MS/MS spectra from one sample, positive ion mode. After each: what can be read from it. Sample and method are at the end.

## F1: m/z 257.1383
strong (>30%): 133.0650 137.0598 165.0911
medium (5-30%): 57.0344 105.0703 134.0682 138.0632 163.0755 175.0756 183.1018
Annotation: C13H21O5+; most likely C13H20O5 as [M+H]+. No structure assigned. tR 2.3 min.
Ranked candidates for C13H20O5 [M+H]+: 2-[4-(3-Hydroxypropyl)-2-methoxyphenoxy]-1,3-propanediol, COc1cc(CCCO)ccc1OC(CO)CO (0.18); other (0.82)

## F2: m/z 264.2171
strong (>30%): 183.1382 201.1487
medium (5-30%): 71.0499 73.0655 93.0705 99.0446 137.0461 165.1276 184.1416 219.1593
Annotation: Composition C13H30NO4+; not identified further. tR 2.3 min.

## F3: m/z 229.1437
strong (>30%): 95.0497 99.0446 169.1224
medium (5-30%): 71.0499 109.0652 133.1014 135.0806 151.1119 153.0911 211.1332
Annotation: C12H21O4+; most likely C12H20O4 as [M+H]+. No structure assigned. tR 2.3 min.

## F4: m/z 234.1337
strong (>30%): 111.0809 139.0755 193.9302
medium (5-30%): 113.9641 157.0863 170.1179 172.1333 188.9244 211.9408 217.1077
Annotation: Composition C10H20NO5+; not identified further. tR 2.3 min.

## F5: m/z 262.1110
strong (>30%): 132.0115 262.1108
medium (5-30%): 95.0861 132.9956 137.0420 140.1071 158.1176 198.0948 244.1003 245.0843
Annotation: C11H20NO4S+; most likely C11H19NO4S as [M+H]+. No structure assigned. Likely class: Carboxylic acids and derivatives. tR 2.4 min.
Ranked candidates for C11H19NO4S [M+H]+: O=C(O)CCCCCCC1NC(C(=O)O)CS1 (in silico) (0.18); other (0.82)

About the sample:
Organism: Homo sapiens
Acquired on: Q Exactive
Study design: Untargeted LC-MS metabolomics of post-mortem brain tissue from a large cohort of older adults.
Material: brain tissue
Study: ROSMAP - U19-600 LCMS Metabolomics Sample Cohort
Tags: brain
